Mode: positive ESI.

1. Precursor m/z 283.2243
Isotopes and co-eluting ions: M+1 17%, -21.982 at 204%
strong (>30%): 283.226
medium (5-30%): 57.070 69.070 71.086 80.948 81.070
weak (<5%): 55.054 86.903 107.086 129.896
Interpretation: Ion C15H32NaO3+, likely [M+Na]+ of C15H32O3; structure open. Another ion of the same compound would help confirm this. (p = 0.90). RT = 7.0 min CE 35.
Annotated peaks: 55.054 = C4H7+; 57.070 = C4H9+; 69.070 = C5H9+; 71.086 = C5H11+; 81.070 = C6H9+; 107.086 = C8H11+; 283.226 = C15H32NaO3+ (precursor)

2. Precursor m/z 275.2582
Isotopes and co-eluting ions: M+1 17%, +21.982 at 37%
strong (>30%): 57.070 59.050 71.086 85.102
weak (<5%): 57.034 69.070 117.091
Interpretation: Ion C16H35O3+, likely [M+H]+ of C16H34O3; structure open. (p = 0.99). RT = 7.2 min CE 35.
Structure candidates for C16H34O3 [M+H]+, most likely first: 1-(1-decoxypropan-2-yloxy)propan-2-ol, CCCCCCCCCCOCC(C)OCC(C)O 0.11; CC(C)CCCC(C)CCOCC(C)OCC(C)O (in silico) 0.08; not listed 0.81
Annotated peaks: 57.070 = C4H9+; 59.050 = C3H7O+; 71.086 = C5H11+; 85.102 = C6H13+; 117.091 = C6H13O2+

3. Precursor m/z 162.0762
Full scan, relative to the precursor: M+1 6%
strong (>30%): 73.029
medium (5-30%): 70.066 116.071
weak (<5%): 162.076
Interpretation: Composition C6H12NO4+; not identified further. (p = 0.99). RT = 6.9 min CE 35.
Annotated peaks: 70.066 = C4H8N+ loss of C2H4O4; 73.029 = C3H5O2+ loss of C3H7NO2; 116.071 = C5H10NO2+ loss of CH2O2; 162.076 = C6H12NO4+ (precursor)

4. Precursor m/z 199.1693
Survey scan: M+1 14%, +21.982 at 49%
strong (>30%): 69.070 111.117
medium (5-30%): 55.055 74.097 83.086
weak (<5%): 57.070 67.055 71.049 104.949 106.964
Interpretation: Composition C12H23O2+; not identified further. (p = 1.00). RT = 7.1 min CE 35.
Annotated peaks: 55.055 = C4H7+; 57.070 = C4H9+; 69.070 = C5H9+; 83.086 = C6H11+; 111.117 = C8H15+ loss of C4H8O2

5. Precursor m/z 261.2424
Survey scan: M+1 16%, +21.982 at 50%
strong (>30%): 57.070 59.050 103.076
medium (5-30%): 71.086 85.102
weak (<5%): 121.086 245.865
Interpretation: Ion C15H33O3+, likely [M+H]+ of C15H32O3; structure open. (p = 0.97). RT = 7.1 min CE 35.
Structure candidates for C15H32O3 [M+H]+, most likely first: 1-[2-(2-methoxyethoxy)ethoxy]decane, CCCCCCCCCCOCCOCCOC 0.45; not listed 0.55
Annotated peaks: 57.070 = C4H9+; 59.050 = C3H7O+; 71.086 = C5H11+; 85.102 = C6H13+; 103.076 = C5H11O2+

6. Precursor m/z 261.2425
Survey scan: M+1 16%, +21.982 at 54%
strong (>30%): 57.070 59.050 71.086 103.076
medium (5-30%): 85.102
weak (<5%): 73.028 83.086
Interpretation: Ion C15H33O3+, likely [M+H]+ of C15H32O3; structure open. Class: Organooxygen compounds. (p = 0.97). RT = 6.9 min CE 35.
Structure candidates for C15H32O3 [M+H]+, most likely first: 1-[2-(2-methoxyethoxy)ethoxy]decane, CCCCCCCCCCOCCOCCOC 0.45; not listed 0.55
Annotated peaks: 57.070 = C4H9+; 59.050 = C3H7O+; 71.086 = C5H11+; 85.102 = C6H13+; 103.076 = C5H11O2+

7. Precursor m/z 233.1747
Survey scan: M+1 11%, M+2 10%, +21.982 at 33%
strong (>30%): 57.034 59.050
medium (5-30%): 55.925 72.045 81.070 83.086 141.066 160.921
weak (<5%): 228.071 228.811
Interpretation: Composition C12H25O4+; not identified further. (p = 0.98). RT = 7.1 min CE 35.
Structure candidates, most likely first: C=CCOCC(C)OCC(C)OCC(C)O as [M+H]+ 0.05; Tetrapropylene glycol, CC(O)COC(C)COC(C)COC(C)CO as [M+H-H2O]+ 0.05; not listed 0.90
Annotated peaks: 57.034 = C3H5O+; 59.050 = C3H7O+; 81.070 = C6H9+; 83.086 = C6H11+

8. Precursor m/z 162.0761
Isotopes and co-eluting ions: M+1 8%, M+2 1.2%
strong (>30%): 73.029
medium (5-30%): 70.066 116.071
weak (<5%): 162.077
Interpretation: Composition C6H12NO4+; not identified further. (p = 0.99). RT = 7.2 min CE 35.
Annotated peaks: 70.066 = C4H8N+ loss of C2H4O4; 73.029 = C3H5O2+ loss of C3H7NO2; 116.071 = C5H10NO2+ loss of CH2O2; 162.077 = C6H12NO4+ (precursor)

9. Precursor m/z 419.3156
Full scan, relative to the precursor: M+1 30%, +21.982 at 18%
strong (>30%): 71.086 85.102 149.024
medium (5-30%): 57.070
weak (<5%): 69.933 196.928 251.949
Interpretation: Formula only (level 4): C26H42O4, [M+H]+. RT = 7.1 min CE 35.
Annotated peaks: 57.070 = C4H9+; 71.086 = C5H11+; 85.102 = C6H13+; 149.024 = C8H5O3+

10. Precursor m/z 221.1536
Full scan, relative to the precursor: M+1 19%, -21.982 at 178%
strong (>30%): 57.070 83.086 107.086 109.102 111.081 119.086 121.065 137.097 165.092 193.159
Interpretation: Composition C14H21O2+; not identified further. (p = 1.00). RT = 6.9 min CE 35.
Annotated peaks: 57.070 = C4H9+; 83.086 = C6H11+; 107.086 = C8H11+; 109.102 = C8H13+; 111.081 = C7H11O+; 119.086 = C9H11+; 121.065 = C8H9O+; 137.097 = C9H13O+ loss of C5H8O; 165.092 = C10H13O2+ loss of C4H8; 193.159 = C13H21O+ loss of CO

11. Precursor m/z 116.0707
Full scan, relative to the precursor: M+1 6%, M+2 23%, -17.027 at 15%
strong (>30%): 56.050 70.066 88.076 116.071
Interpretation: Composition C5H10NO2+; not identified further. (p = 0.99). RT = 7.2 min CE 35.
Structure candidates, most likely first: (3-methylazetidin-3-yl) formate, CC1(OC=O)CNC1 as [M+H]+ 0.07; N-Lactoyl ethanolamine, CC(O)C(=O)NCCO as [M+H-H2O]+ 0.05; not listed 0.88
Annotated peaks: 56.050 = C3H6N+ loss of C2H4O2; 70.066 = C4H8N+ loss of CH2O2; 88.076 = C4H10NO+ loss of CO; 116.071 = C5H10NO2+ (precursor)

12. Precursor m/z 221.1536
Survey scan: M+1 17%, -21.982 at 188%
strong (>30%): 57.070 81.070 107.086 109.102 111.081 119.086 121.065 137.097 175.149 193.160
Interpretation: Composition C14H21O2+; not identified further. (p = 1.00). RT = 6.9 min CE 35.
Annotated peaks: 57.070 = C4H9+; 81.070 = C6H9+; 107.086 = C8H11+; 109.102 = C8H13+; 111.081 = C7H11O+; 119.086 = C9H11+; 121.065 = C8H9O+; 137.097 = C9H13O+ loss of C5H8O; 175.149 = C13H19+ loss of CH2O2; 193.160 = C13H21O+ loss of CO

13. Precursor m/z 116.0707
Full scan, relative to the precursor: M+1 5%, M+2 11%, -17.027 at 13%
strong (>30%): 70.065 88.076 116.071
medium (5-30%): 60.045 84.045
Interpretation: Composition C5H10NO2+; not identified further. (p = 1.00). RT = 6.9 min CE 35.
Structure candidates for C5H11NO3 [M+H-H2O]+, most likely first: 2-(ethylamino)-3-hydroxypropanoic acid, CCNC(CO)C(=O)O 0.25; not listed 0.75
Annotated peaks: 60.045 = C2H6NO+ loss of C3H4O; 70.065 = C4H8N+ loss of CH2O2; 84.045 = C4H6NO+ loss of CH4O; 88.076 = C4H10NO+ loss of CO; 116.071 = C5H10NO2+ (precursor)

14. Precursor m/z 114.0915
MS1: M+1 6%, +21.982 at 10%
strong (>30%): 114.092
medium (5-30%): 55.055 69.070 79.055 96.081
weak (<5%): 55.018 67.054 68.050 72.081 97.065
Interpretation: Composition C6H12NO+; not identified further. (p = 1.00). RT = 7.0 min CE 35.
Annotated peaks: 55.018 = C3H3O+ loss of C3H9N; 55.055 = C4H7+ loss of C2H5NO; 67.054 = C5H7+ loss of CH5NO; 68.050 = C4H6N+ loss of C2H6O; 69.070 = C5H9+ loss of CH3NO; 72.081 = C4H10N+ loss of C2H2O; 79.055 = C6H7+ loss of H2O + NH3; 96.081 = C6H10N+ loss of H2O; 97.065 = C6H9O+ loss of NH3; 114.092 = C6H12NO+ (precursor)

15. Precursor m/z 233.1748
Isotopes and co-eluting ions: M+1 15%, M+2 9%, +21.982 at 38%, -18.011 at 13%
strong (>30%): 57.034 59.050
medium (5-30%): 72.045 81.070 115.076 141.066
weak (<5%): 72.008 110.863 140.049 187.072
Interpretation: Composition C12H25O4+; not identified further. (p = 0.98). RT = 6.9 min CE 35.
Structure candidates, most likely first: C=CCOCC(C)OCC(C)OCC(C)O as [M+H]+ 0.05; Tetrapropylene glycol, CC(O)COC(C)COC(C)COC(C)CO as [M+H-H2O]+ 0.05; not listed 0.90
Annotated peaks: 57.034 = C3H5O+; 59.050 = C3H7O+; 81.070 = C6H9+; 115.076 = C6H11O2+

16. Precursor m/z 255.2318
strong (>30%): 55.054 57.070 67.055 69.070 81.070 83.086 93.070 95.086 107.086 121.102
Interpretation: Composition C16H31O2+; not identified further. (p = 1.00). RT = 6.9 min CE 35.
Annotated peaks: 55.054 = C4H7+; 57.070 = C4H9+; 67.055 = C5H7+; 69.070 = C5H9+; 81.070 = C6H9+; 83.086 = C6H11+; 93.070 = C7H9+; 95.086 = C7H11+; 107.086 = C8H11+; 121.102 = C9H13+

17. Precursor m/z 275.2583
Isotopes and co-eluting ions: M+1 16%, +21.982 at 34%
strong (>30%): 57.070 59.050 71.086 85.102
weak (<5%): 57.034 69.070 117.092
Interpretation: Ion C16H35O3+, likely [M+H]+ of C16H34O3; structure open. (p = 0.99). RT = 7.1 min CE 35.
Structure candidates for C16H34O3 [M+H]+, most likely first: 1-(1-decoxypropan-2-yloxy)propan-2-ol, CCCCCCCCCCOCC(C)OCC(C)O 0.11; CC(C)CCCC(C)CCOCC(C)OCC(C)O (in silico) 0.08; not listed 0.81
Annotated peaks: 57.070 = C4H9+; 59.050 = C3H7O+; 71.086 = C5H11+; 85.102 = C6H13+; 117.092 = C6H13O2+

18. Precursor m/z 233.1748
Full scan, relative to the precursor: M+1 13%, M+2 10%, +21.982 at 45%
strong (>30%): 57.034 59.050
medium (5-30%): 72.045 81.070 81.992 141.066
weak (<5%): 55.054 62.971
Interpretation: Composition C12H25O4+; not identified further. (p = 0.98). RT = 7.0 min CE 35.
Structure candidates, most likely first: C=CCOCC(C)OCC(C)OCC(C)O as [M+H]+ 0.05; Tetrapropylene glycol, CC(O)COC(C)COC(C)COC(C)CO as [M+H-H2O]+ 0.05; not listed 0.90
Annotated peaks: 55.054 = C4H7+; 57.034 = C3H5O+; 59.050 = C3H7O+; 81.070 = C6H9+

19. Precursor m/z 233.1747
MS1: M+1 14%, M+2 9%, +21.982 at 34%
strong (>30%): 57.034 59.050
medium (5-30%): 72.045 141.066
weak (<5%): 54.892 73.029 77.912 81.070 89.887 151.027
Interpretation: Composition C12H25O4+; not identified further. (p = 0.98). RT = 7.0 min CE 35.
Structure candidates, most likely first: C=CCOCC(C)OCC(C)OCC(C)O as [M+H]+ 0.05; Tetrapropylene glycol, CC(O)COC(C)COC(C)COC(C)CO as [M+H-H2O]+ 0.05; not listed 0.90
Annotated peaks: 57.034 = C3H5O+; 59.050 = C3H7O+; 81.070 = C6H9+

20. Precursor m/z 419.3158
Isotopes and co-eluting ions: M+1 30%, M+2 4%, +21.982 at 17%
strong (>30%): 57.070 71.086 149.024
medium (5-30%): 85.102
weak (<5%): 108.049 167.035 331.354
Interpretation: Level 4: C26H42O4 | [M+H]+. RT = 6.9 min CE 35.
Annotated peaks: 57.070 = C4H9+; 71.086 = C5H11+; 85.102 = C6H13+; 149.024 = C8H5O3+; 167.035 = C8H7O4+

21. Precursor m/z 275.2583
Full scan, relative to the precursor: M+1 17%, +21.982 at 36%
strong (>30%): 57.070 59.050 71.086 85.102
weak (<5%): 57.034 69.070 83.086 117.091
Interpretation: Ion C16H35O3+, likely [M+H]+ of C16H34O3; structure open. (p = 0.99). RT = 6.9 min CE 35.
Structure candidates for C16H34O3 [M+H]+, most likely first: 1-(1-decoxypropan-2-yloxy)propan-2-ol, CCCCCCCCCCOCC(C)OCC(C)O 0.11; CC(C)CCCC(C)CCOCC(C)OCC(C)O (in silico) 0.08; not listed 0.81
Annotated peaks: 57.070 = C4H9+; 59.050 = C3H7O+; 71.086 = C5H11+; 85.102 = C6H13+

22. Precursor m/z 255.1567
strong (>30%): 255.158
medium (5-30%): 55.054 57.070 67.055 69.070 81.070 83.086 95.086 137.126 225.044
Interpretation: Composition C12H24NaO4+; not identified further. Another ion of the same compound would help confirm this. (p = 0.96). RT = 7.1 min CE 35.
Annotated peaks: 55.054 = C4H7+; 57.070 = C4H9+; 67.055 = C5H7+; 69.070 = C5H9+; 81.070 = C6H9+; 83.086 = C6H11+; 95.086 = C7H11+; 255.158 = C12H24NaO4+ (precursor)

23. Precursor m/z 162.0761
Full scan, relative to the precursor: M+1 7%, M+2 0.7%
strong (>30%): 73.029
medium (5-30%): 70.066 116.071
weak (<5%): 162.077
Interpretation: Composition C6H12NO4+; not identified further. (p = 0.99). RT = 7.0 min CE 35.
Annotated peaks: 70.066 = C4H8N+ loss of C2H4O4; 73.029 = C3H5O2+ loss of C3H7NO2; 116.071 = C5H10NO2+ loss of CH2O2; 162.077 = C6H12NO4+ (precursor)

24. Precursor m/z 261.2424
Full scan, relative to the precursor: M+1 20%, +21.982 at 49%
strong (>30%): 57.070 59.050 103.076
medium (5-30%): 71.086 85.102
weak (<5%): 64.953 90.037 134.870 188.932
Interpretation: Ion C15H33O3+, likely [M+H]+ of C15H32O3; structure open. Class: Organooxygen compounds. (p = 0.97). RT = 7.0 min CE 35.
Structure candidates for C15H32O3 [M+H]+, most likely first: 1-[2-(2-methoxyethoxy)ethoxy]decane, CCCCCCCCCCOCCOCCOC 0.45; not listed 0.55
Annotated peaks: 57.070 = C4H9+; 59.050 = C3H7O+; 71.086 = C5H11+; 85.102 = C6H13+; 103.076 = C5H11O2+

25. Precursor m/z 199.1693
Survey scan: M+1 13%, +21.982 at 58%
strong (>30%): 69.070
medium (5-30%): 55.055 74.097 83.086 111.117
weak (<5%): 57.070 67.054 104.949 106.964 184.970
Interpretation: Composition C12H23O2+; not identified further. (p = 1.00). RT = 7.0 min CE 35.
Annotated peaks: 55.055 = C4H7+; 57.070 = C4H9+; 67.054 = C5H7+; 69.070 = C5H9+; 83.086 = C6H11+; 111.117 = C8H15+ loss of C4H8O2

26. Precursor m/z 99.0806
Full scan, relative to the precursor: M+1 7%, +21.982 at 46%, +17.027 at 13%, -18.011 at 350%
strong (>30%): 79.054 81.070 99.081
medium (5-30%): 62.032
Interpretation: Composition C6H11O+; not identified further. (p = 1.00). RT = 7.0 min CE 35.
Structure candidates for C6H10O [M+H]+, most likely first: Cyclohexanone, O=C1CCCCC1 0.07; spiro[2.3]hexan-6-ol, OC1CCC12CC2 0.04; not listed 0.89
Annotated peaks: 81.070 = C6H9+ loss of H2O; 99.081 = C6H11O+ (precursor)

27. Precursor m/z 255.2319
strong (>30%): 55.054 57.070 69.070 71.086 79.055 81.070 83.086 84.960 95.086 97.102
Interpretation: Composition C16H31O2+; not identified further. (p = 1.00). RT = 7.0 min CE 35.
Annotated peaks: 55.054 = C4H7+; 57.070 = C4H9+; 69.070 = C5H9+; 71.086 = C5H11+; 79.055 = C6H7+; 81.070 = C6H9+; 83.086 = C6H11+; 95.086 = C7H11+; 97.102 = C7H13+

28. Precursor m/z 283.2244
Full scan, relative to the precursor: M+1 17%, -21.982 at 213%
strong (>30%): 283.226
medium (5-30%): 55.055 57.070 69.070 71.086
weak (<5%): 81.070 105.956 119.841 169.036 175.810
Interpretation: Ion C15H32NaO3+, likely [M+Na]+ of C15H32O3; structure open. Another ion of the same compound would help confirm this. (p = 0.90). RT = 6.9 min CE 35.
Annotated peaks: 55.055 = C4H7+; 57.070 = C4H9+; 69.070 = C5H9+; 71.086 = C5H11+; 81.070 = C6H9+; 283.226 = C15H32NaO3+ (precursor)

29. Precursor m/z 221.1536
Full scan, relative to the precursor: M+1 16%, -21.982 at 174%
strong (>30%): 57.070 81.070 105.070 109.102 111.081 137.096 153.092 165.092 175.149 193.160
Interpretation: Composition C14H21O2+; not identified further. (p = 1.00). RT = 7.0 min CE 35.
Annotated peaks: 57.070 = C4H9+; 81.070 = C6H9+; 105.070 = C8H9+; 109.102 = C8H13+; 111.081 = C7H11O+; 137.096 = C9H13O+ loss of C5H8O; 153.092 = C9H13O2+ loss of C5H8; 165.092 = C10H13O2+ loss of C4H8; 175.149 = C13H19+ loss of CH2O2; 193.160 = C13H21O+ loss of CO

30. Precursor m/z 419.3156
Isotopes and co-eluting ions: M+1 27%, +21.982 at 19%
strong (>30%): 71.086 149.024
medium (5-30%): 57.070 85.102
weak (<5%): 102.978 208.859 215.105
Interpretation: Level 4: C26H42O4 | [M+H]+. RT = 7.0 min CE 35.
Annotated peaks: 57.070 = C4H9+; 71.086 = C5H11+; 85.102 = C6H13+; 149.024 = C8H5O3+

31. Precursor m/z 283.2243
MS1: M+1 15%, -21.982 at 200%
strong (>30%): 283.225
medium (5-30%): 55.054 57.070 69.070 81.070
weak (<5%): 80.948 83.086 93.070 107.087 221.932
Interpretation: Ion C15H32NaO3+, likely [M+Na]+ of C15H32O3; structure open. Class: Organooxygen compounds. Another ion of the same compound would help confirm this. (p = 0.90). RT = 7.1 min CE 35.
Annotated peaks: 55.054 = C4H7+; 57.070 = C4H9+; 69.070 = C5H9+; 81.070 = C6H9+; 83.086 = C6H11+; 93.070 = C7H9+; 107.087 = C8H11+; 283.225 = C15H32NaO3+ (precursor)

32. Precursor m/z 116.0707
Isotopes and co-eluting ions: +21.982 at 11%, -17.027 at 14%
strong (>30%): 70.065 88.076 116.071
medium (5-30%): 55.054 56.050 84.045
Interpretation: Composition C5H10NO2+; not identified further. (p = 1.00). RT = 7.1 min CE 35.
Annotated peaks: 55.054 = C4H7+ loss of CH3NO2; 56.050 = C3H6N+ loss of C2H4O2; 70.065 = C4H8N+ loss of CH2O2; 84.045 = C4H6NO+ loss of CH4O; 88.076 = C4H10NO+ loss of CO; 116.071 = C5H10NO2+ (precursor)

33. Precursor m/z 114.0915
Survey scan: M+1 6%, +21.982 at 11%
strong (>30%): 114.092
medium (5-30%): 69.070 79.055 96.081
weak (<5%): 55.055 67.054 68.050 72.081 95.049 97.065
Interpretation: Composition C6H12NO+; not identified further. (p = 1.00). RT = 7.1 min CE 35.
Annotated peaks: 55.055 = C4H7+ loss of C2H5NO; 67.054 = C5H7+ loss of CH5NO; 68.050 = C4H6N+ loss of C2H6O; 69.070 = C5H9+ loss of CH3NO; 72.081 = C4H10N+ loss of C2H2O; 79.055 = C6H7+ loss of H2O + NH3; 96.081 = C6H10N+ loss of H2O; 97.065 = C6H9O+ loss of NH3; 114.092 = C6H12NO+ (precursor)

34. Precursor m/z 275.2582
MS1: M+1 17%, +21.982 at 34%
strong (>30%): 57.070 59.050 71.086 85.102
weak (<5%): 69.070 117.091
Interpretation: Ion C16H35O3+, likely [M+H]+ of C16H34O3; structure open. (p = 0.99). RT = 7.0 min CE 35.
Structure candidates for C16H34O3 [M+H]+, most likely first: 1-(1-decoxypropan-2-yloxy)propan-2-ol, CCCCCCCCCCOCC(C)OCC(C)O 0.11; CC(C)CCCC(C)CCOCC(C)OCC(C)O (in silico) 0.08; not listed 0.81
Annotated peaks: 57.070 = C4H9+; 59.050 = C3H7O+; 71.086 = C5H11+; 85.102 = C6H13+

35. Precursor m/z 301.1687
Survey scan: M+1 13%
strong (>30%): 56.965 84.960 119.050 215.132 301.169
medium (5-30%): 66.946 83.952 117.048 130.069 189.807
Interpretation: No annotation. RT = 7.0 min CE 35.

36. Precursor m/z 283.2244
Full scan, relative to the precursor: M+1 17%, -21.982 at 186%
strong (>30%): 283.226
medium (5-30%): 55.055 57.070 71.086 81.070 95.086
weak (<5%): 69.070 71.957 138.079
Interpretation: Ion C15H32NaO3+, likely [M+Na]+ of C15H32O3; structure open. Class: Organooxygen compounds. Another ion of the same compound would help confirm this. (p = 0.90). RT = 7.0 min CE 35.
Annotated peaks: 55.055 = C4H7+; 57.070 = C4H9+; 69.070 = C5H9+; 71.086 = C5H11+; 81.070 = C6H9+; 95.086 = C7H11+; 283.226 = C15H32NaO3+ (precursor)

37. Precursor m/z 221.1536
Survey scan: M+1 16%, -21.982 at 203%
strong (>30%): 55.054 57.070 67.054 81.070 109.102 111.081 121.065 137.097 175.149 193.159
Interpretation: Composition C14H21O2+; not identified further. (p = 1.00). RT = 7.1 min CE 35.
Annotated peaks: 55.054 = C4H7+; 57.070 = C4H9+; 67.054 = C5H7+; 81.070 = C6H9+; 109.102 = C8H13+; 111.081 = C7H11O+; 121.065 = C8H9O+; 137.097 = C9H13O+ loss of C5H8O; 175.149 = C13H19+ loss of CH2O2; 193.159 = C13H21O+ loss of CO

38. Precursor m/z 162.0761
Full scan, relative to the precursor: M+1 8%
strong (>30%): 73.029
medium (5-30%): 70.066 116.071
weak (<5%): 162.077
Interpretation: Composition C6H12NO4+; not identified further. (p = 0.99). RT = 7.1 min CE 35.
Annotated peaks: 70.066 = C4H8N+ loss of C2H4O4; 73.029 = C3H5O2+ loss of C3H7NO2; 116.071 = C5H10NO2+ loss of CH2O2; 162.077 = C6H12NO4+ (precursor)

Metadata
Species: Vibrio cholerae
MS platform: Thermo Fusion Orbitrap
Material: bacterial cells
Strain: N16961 background
Method: rp pos
Sample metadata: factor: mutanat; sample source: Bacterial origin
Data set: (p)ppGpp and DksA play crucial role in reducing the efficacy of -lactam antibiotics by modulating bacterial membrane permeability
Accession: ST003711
